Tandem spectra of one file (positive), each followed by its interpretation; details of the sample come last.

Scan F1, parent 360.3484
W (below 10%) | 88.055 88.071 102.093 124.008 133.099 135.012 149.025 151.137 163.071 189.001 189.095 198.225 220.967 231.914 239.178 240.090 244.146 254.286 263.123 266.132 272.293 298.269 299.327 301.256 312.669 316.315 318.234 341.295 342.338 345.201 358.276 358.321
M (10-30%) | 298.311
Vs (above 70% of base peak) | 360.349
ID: Ion formula C21H46NO3+; adduct and structure open. Retention 7.8 min.
Peak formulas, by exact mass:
254.286 C17H36N+
298.311 C19H40NO+ (C2H6O2 lost)
342.338 C21H44NO2+ (H2O lost)
360.349 precursor

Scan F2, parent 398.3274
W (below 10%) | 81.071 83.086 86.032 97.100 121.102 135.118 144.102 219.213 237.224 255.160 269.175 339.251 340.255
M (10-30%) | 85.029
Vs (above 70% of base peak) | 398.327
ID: Level 3: CAR 16:1 | C23H43NO4 | [M+H]+. Double-bond position and branching are not determined. Retention 8.0 min.
Peak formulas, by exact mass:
81.071 C6H9+
85.029 C4H5O2+
144.102 C7H14NO2+
398.327 precursor

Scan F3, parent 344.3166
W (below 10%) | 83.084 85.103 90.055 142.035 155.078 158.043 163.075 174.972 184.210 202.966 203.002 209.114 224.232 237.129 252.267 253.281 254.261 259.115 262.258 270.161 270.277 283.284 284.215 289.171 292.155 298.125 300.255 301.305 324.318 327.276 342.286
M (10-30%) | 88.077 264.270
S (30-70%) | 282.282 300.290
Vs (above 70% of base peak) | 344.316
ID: Ion formula C20H42NO3+; adduct and structure open. Retention 8.0 min.
Ranked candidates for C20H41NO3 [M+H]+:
10% 4-(hydroxymethyl)-2-methyl-6-tetradecyl-1,3-oxazinan-5-ol, CCCCCCCCCCCCCCC1OC(C)NC(CO)C1O
90% something else
Peak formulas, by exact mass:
85.103 C6H13+
88.077 C4H10NO+
90.055 C3H8NO2+
264.270 C18H34N+ (C2H8O3 lost)
282.282 C18H36NO+ (C2H6O2 lost)
300.255 C17H34NO3+ (C3H8 lost)
300.290 C18H38NO2+ (C2H4O lost)
344.316 precursor

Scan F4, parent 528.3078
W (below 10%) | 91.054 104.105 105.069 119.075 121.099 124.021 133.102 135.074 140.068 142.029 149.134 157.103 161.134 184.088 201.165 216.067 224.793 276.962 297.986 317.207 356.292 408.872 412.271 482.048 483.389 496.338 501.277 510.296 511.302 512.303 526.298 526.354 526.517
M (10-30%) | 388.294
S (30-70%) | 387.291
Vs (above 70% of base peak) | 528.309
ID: Fragments are those of a lysophosphatidylethanolamine. Mass fits LPE 22:5, C27H46NO7P, as [M+H]+. Retention 8.1 min.
Peak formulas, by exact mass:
91.054 C7H7+
105.069 C8H9+
133.102 C10H13+
149.134 C11H17+
161.134 C12H17+
201.165 C15H21+
216.067 C12H10NO3+
387.291 C25H39O3+
528.309 precursor

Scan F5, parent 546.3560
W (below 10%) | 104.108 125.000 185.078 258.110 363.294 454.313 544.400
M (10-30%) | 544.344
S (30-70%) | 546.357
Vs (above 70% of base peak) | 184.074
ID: Level 3: LPC 20:3 | C28H52NO7P | [M+H]+. The chain is known only by its carbons and double bonds. Retention 8.1 min.
Peak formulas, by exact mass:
125.000 C2H6O4P+
184.074 C5H15NO4P+
546.357 precursor

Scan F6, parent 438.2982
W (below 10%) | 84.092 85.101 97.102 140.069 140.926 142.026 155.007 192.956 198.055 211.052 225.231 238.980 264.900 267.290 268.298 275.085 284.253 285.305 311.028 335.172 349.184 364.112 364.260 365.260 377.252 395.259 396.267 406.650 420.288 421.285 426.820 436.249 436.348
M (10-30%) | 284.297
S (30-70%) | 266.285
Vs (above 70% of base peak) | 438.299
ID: Level 3: C21H44NO6P | [M+H]+ | LPE O-16:1 or isomer. Belongs to ether lysophosphatidylethanolamine. Retention 8.4 min.
Peak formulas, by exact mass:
85.101 C6H13+
97.102 C7H13+
266.285 C18H36N+
284.297 C18H38NO+
420.288 C21H43NO5P+ (H2O lost)
438.299 precursor

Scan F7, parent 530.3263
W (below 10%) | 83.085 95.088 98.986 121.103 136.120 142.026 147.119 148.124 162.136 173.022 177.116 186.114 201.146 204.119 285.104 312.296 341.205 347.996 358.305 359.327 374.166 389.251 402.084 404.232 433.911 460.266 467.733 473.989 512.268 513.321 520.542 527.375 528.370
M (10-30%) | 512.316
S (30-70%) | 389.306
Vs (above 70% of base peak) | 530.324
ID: Fragments are those of a lysophosphatidylethanolamine. Mass fits LPE 22:4, C27H48NO7P, as [M+H]+. Retention 8.5 min.
Peak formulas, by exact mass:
83.085 C6H11+
142.026 C2H9NO4P+
173.022 C3H10O6P+
186.114 C9H16NO3+
389.306 C25H41O3+
512.316 C27H47NO6P+ (H2O lost)
530.324 precursor

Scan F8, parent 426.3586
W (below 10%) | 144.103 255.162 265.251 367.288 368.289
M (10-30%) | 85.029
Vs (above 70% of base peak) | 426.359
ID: Level 3: CAR 18:1 | C25H47NO4 | [M+H]+. Double-bond position and branching are not determined. Retention 8.7 min.
Peak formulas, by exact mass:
85.029 C4H5O2+
144.103 C7H14NO2+
367.288 C22H39O4+ (C3H9N lost)
426.359 precursor

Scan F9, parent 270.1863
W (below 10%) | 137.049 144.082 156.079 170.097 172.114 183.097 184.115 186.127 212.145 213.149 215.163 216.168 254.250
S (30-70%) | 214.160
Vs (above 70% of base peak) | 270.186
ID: Ion C18H24NO+, likely [M+H]+ of C18H23NO; structure open. Retention 8.9 min.
Peak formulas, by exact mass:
172.114 C12H14N+ (C6H10O lost)
186.127 C13H16N+ (C5H8O lost)
212.145 C15H18N+ (C3H6O lost)
214.160 C15H20N+ (C3H4O lost)
270.186 precursor

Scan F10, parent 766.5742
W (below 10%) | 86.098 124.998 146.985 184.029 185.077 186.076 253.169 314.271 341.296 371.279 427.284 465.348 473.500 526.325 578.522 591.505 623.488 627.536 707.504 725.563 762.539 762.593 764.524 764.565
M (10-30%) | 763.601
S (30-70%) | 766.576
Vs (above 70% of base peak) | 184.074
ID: Ion formula C44H81NO7P+; adduct and structure open. Class: Glycerophospholipids. Retention 10.2 min.
Peak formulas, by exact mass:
184.074 C5H15NO4P+
627.536 C41H71O4+
766.576 precursor

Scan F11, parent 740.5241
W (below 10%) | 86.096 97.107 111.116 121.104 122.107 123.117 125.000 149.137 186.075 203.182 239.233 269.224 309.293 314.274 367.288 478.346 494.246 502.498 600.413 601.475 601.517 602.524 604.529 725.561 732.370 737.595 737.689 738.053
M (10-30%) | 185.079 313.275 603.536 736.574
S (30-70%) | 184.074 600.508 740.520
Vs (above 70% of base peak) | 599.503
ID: Ion formula C41H75NO8P+; adduct and structure open. Retention 10.5 min.
Peak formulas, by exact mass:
86.096 C5H12N+
123.117 C9H15+
125.000 C2H6O4P+
184.074 C5H15NO4P+
313.275 C19H37O3+
502.498 C34H64NO+
599.503 C39H67O4+
603.536 C39H71O4+
740.520 precursor

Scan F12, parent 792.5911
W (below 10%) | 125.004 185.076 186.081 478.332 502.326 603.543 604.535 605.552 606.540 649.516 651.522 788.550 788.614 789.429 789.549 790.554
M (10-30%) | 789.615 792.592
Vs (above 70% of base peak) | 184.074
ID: Level 3: PC O-38:6 | C46H82NO7P | [M+H]+. Only the total of carbons and double bonds is known. Retention 11.1 min.
Peak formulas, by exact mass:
184.074 C5H15NO4P+
605.552 C39H73O4+
792.592 precursor

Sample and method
Organism or sample type: Mus musculus
MS platform: maXis
Material: placenta
Treatment: saline, Streptococcus
Title: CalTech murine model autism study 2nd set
